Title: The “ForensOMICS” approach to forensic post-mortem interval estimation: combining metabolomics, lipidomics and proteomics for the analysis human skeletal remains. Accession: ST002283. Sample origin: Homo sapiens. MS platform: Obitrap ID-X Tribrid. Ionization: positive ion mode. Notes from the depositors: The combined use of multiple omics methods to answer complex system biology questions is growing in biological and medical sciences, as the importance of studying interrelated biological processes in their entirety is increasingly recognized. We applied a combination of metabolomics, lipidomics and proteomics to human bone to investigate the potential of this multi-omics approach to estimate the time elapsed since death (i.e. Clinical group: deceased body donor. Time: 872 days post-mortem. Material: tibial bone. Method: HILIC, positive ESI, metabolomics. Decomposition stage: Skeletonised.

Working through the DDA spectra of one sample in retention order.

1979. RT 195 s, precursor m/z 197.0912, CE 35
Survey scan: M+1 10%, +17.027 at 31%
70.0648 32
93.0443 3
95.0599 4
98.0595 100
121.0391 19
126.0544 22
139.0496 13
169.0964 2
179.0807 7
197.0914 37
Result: The ion is C9H13N2O3+.
Ranked candidates for C9H14N2O4 [M+H-H2O]+: 0.23 2-[[2-(2-oxopyrrolidin-1-yl)acetyl]amino]propanoic acid, CC(NC(=O)CN1CCCC1=O)C(=O)O | 0.77 none of these
Annotated peaks: 70.0648 C4H8N+ | 98.0595 C5H8NO+ | 121.0391 C6H5N2O+ | 126.0544 C6H8NO2+ | 139.0496 C6H7N2O2+ | 179.0807 C9H11N2O2+ | 197.0914 C9H13N2O3+ (precursor)

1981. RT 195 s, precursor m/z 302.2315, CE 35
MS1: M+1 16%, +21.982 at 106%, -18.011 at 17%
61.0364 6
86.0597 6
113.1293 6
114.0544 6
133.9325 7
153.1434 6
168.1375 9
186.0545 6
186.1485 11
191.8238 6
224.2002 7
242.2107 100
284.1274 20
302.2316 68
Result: Likely formula C16H31NO4 ([M+H]+, ion C16H32NO4+).
Annotated peaks: 86.0597 C4H8NO+ | 114.0544 C5H8NO2+ | 168.1375 C10H18NO+ | 186.1485 C10H20NO2+ | 224.2002 C14H26NO+ | 242.2107 C14H28NO2+ | 302.2316 C16H32NO4+ (precursor)

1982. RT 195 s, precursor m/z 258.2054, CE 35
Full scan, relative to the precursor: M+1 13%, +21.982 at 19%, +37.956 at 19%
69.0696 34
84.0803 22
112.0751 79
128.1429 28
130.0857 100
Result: The ion is C14H28NO3+.
Annotated peaks: 69.0696 C5H9+ | 84.0803 C5H10N+ | 112.0751 C6H10NO+ | 128.1429 C8H18N+ | 130.0857 C6H12NO2+

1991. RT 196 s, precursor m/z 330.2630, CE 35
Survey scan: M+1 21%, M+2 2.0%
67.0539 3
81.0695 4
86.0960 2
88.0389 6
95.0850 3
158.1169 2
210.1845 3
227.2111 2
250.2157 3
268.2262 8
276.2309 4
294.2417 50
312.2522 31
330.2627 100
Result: Likely formula C18H35NO4 ([M+H]+, ion C18H36NO4+).
Annotated peaks: 67.0539 C5H7+ | 81.0695 C6H9+ | 86.0960 C5H12N+ | 88.0389 C3H6NO2+ | 95.0850 C7H11+ | 158.1169 C8H16NO2+ | 210.1845 C13H24NO+ | 250.2157 C16H28NO+ | 268.2262 C16H30NO2+ | 276.2309 C18H30NO+ | 294.2417 C18H32NO2+ | 312.2522 C18H34NO3+ | 330.2627 C18H36NO4+ (precursor)

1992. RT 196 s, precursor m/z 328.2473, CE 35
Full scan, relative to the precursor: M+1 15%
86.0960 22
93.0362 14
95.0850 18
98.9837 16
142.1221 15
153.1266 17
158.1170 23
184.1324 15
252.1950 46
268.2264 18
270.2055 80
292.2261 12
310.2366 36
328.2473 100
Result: The ion is C18H34NO4+.
Annotated peaks: 86.0960 C5H12N+ | 95.0850 C7H11+ | 142.1221 C8H16NO+ | 153.1266 C10H17O+ | 158.1170 C8H16NO2+ | 184.1324 C10H18NO2+ | 252.1950 C15H26NO2+ | 268.2264 C16H30NO2+ | 270.2055 C15H28NO3+ | 292.2261 C18H30NO2+ | 310.2366 C18H32NO3+ | 328.2473 C18H34NO4+ (precursor)

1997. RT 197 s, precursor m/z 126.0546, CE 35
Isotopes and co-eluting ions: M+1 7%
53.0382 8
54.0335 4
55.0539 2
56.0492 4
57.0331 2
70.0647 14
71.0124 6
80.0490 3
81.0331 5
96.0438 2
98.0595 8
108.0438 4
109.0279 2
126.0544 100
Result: The ion is C6H8NO2+.
Annotated peaks: 53.0382 C4H5+ | 54.0335 C3H4N+ | 55.0539 C4H7+ | 56.0492 C3H6N+ | 57.0331 C3H5O+ | 70.0647 C4H8N+ | 71.0124 C3H3O2+ | 80.0490 C5H6N+ | 81.0331 C5H5O+ | 96.0438 C5H6NO+ | 98.0595 C5H8NO+ | 108.0438 C6H6NO+ | 109.0279 C6H5O2+ | 126.0544 C6H8NO2+ (precursor)

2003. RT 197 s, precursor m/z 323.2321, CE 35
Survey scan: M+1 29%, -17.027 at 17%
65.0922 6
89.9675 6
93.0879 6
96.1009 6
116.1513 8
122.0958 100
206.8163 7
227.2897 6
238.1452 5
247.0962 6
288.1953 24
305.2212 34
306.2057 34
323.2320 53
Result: The ion is C18H31N2O3+.
Annotated peaks: 122.0958 C8H12N+ | 288.1953 C18H26NO2+ | 305.2212 C18H29N2O2+ | 306.2057 C18H28NO3+ | 323.2320 C18H31N2O3+ (precursor)

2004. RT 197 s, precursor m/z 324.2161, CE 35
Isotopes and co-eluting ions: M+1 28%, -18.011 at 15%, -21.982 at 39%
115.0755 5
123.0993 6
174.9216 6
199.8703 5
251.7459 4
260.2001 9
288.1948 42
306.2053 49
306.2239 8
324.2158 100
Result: Likely formula C18H29NO4 ([M+H]+, ion C18H30NO4+).
Annotated peaks: 115.0755 C6H11O2+ | 260.2001 C17H26NO+ | 288.1948 C18H26NO2+ | 306.2053 C18H28NO3+ | 324.2158 C18H30NO4+ (precursor)

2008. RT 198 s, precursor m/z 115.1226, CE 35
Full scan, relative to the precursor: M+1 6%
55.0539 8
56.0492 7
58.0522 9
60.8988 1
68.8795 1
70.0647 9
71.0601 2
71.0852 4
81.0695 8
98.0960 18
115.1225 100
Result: Likely formula C6H14N2 ([M+H]+, ion C6H15N2+). Class: Organonitrogen compounds.
Ranked candidates for C6H14N2 [M+H]+: 0.23 hexanimidamide, CCCCCC(=N)N | 0.05 4-methylpentanimidamide, CC(C)CCC(=N)N | 0.72 none of these
Annotated peaks: 55.0539 C4H7+ | 56.0492 C3H6N+ | 70.0647 C4H8N+ | 71.0601 C3H7N2+ | 71.0852 C5H11+ | 98.0960 C6H12N+ | 115.1225 C6H15N2+ (precursor)

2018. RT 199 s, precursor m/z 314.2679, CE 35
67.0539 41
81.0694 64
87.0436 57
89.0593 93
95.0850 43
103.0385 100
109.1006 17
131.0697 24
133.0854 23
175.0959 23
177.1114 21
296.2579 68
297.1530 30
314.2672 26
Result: The ion is C18H36NO3+.
Annotated peaks: 67.0539 C5H7+ | 81.0694 C6H9+ | 87.0436 C4H7O2+ | 95.0850 C7H11+ | 103.0385 C4H7O3+ | 109.1006 C8H13+ | 131.0697 C6H11O3+ | 296.2579 C18H34NO2+ | 314.2672 C18H36NO3+ (precursor)

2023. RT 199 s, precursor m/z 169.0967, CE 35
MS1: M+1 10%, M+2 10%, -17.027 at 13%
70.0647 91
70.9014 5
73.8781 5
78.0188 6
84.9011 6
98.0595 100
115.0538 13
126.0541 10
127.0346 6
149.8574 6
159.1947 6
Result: The ion is C8H13N2O2+.
Annotated peaks: 70.0647 C4H8N+ | 98.0595 C5H8NO+ | 126.0541 C6H8NO2+

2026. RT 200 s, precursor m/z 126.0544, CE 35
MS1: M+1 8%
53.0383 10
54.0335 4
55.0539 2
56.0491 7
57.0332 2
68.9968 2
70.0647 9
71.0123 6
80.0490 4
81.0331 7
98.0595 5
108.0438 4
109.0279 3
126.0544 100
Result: The ion is C6H8NO2+.
Annotated peaks: 53.0383 C4H5+ | 54.0335 C3H4N+ | 55.0539 C4H7+ | 56.0491 C3H6N+ | 57.0332 C3H5O+ | 68.9968 C3HO2+ | 70.0647 C4H8N+ | 71.0123 C3H3O2+ | 80.0490 C5H6N+ | 81.0331 C5H5O+ | 98.0595 C5H8NO+ | 108.0438 C6H6NO+ | 109.0279 C6H5O2+ | 126.0544 C6H8NO2+ (precursor)

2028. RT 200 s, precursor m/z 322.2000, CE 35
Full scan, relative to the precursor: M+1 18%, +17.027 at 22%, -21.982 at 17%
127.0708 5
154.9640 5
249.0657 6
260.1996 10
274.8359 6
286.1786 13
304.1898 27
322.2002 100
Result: The ion is C18H28NO4+.
Ranked candidates for C18H27NO4 [M+H]+: 0.27 CC12CCC3C(CCC(=O)C3(C)CCC(=O)O)C1CCC(=O)N2 | 0.09 4-(10-carboxydecylamino)benzoic acid, O=C(O)CCCCCCCCCCNc1ccc(C(=O)O)cc1 | 0.64 none of these
Annotated peaks: 260.1996 C17H26NO+ | 286.1786 C18H24NO2+ | 304.1898 C18H26NO3+ | 322.2002 C18H28NO4+ (precursor)

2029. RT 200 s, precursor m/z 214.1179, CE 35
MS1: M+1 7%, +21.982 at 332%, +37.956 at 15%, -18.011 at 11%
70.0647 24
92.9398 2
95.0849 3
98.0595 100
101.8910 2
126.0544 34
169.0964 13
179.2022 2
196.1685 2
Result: Likely formula C9H15N3O3 ([M+H]+, ion C9H16N3O3+). Class: Carboxylic acids and derivatives.
Ranked candidates for C9H15N3O3 [M+H]+: 0.13 CC(NC(=O)C1CCCN1C=O)C(N)=O (in silico) | 0.08 2-[[2-(2-oxopyrrolidin-1-yl)acetyl]amino]propanamide, CC(NC(=O)CN1CCCC1=O)C(N)=O | 0.79 none of these
Annotated peaks: 70.0647 C4H8N+ | 98.0595 C5H8NO+ | 126.0544 C6H8NO2+ | 169.0964 C8H13N2O2+

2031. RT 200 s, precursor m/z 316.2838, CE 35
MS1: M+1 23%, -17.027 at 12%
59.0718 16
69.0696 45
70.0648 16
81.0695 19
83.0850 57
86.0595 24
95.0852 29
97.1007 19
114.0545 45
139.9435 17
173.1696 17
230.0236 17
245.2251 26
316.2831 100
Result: The ion is C18H38NO3+.
Annotated peaks: 69.0696 C5H9+ | 70.0648 C4H8N+ | 81.0695 C6H9+ | 83.0850 C6H11+ | 86.0595 C4H8NO+ | 95.0852 C7H11+ | 97.1007 C7H13+ | 114.0545 C5H8NO2+ | 245.2251 C18H29+ | 316.2831 C18H38NO3+ (precursor)

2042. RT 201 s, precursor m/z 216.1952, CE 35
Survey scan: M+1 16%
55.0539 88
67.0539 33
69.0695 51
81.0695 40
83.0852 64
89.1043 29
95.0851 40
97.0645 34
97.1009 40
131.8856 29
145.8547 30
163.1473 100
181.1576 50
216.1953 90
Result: The ion is C12H26NO2+.
Annotated peaks: 55.0539 C4H7+ | 67.0539 C5H7+ | 69.0695 C5H9+ | 81.0695 C6H9+ | 83.0852 C6H11+ | 95.0851 C7H11+ | 97.0645 C6H9O+ | 97.1009 C7H13+ | 163.1473 C12H19+ | 181.1576 C12H21O+ | 216.1953 C12H26NO2+ (precursor)

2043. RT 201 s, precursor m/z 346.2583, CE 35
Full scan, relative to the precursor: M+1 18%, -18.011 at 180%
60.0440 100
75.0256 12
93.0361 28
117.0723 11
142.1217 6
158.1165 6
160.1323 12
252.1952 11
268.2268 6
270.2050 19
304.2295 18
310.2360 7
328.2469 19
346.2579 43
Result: Likely formula C18H35NO5 ([M+H]+, ion C18H36NO5+).
Annotated peaks: 60.0440 C2H6NO+ | 142.1217 C8H16NO+ | 158.1165 C8H16NO2+ | 160.1323 C8H18NO2+ | 252.1952 C15H26NO2+ | 270.2050 C15H28NO3+ | 310.2360 C18H32NO3+ | 328.2469 C18H34NO4+ | 346.2579 C18H36NO5+ (precursor)

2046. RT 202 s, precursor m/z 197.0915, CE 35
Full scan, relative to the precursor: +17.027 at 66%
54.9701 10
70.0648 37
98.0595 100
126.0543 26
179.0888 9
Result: The ion is C9H13N2O3+.
Ranked candidates for C9H14N2O4 [M+H-H2O]+: 0.23 2-[[2-(2-oxopyrrolidin-1-yl)acetyl]amino]propanoic acid, CC(NC(=O)CN1CCCC1=O)C(=O)O | 0.77 none of these
Annotated peaks: 70.0648 C4H8N+ | 98.0595 C5H8NO+ | 126.0543 C6H8NO2+

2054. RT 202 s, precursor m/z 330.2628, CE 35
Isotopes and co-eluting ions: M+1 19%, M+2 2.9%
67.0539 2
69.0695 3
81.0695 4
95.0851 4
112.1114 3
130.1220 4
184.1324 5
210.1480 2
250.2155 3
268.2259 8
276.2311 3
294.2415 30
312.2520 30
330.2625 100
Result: Likely formula C18H35NO4 ([M+H]+, ion C18H36NO4+).
Annotated peaks: 67.0539 C5H7+ | 69.0695 C5H9+ | 81.0695 C6H9+ | 95.0851 C7H11+ | 112.1114 C7H14N+ | 130.1220 C7H16NO+ | 184.1324 C10H18NO2+ | 250.2155 C16H28NO+ | 268.2259 C16H30NO2+ | 276.2311 C18H30NO+ | 294.2415 C18H32NO2+ | 312.2520 C18H34NO3+ | 330.2625 C18H36NO4+ (precursor)

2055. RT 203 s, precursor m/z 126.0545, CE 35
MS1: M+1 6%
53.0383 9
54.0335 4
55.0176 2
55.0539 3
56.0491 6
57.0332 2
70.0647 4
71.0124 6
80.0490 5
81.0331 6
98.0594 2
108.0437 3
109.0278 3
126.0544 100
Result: The ion is C6H8NO2+.
Annotated peaks: 53.0383 C4H5+ | 54.0335 C3H4N+ | 55.0176 C3H3O+ | 55.0539 C4H7+ | 56.0491 C3H6N+ | 57.0332 C3H5O+ | 70.0647 C4H8N+ | 71.0124 C3H3O2+ | 80.0490 C5H6N+ | 81.0331 C5H5O+ | 98.0594 C5H8NO+ | 108.0437 C6H6NO+ | 109.0278 C6H5O2+ | 126.0544 C6H8NO2+ (precursor)
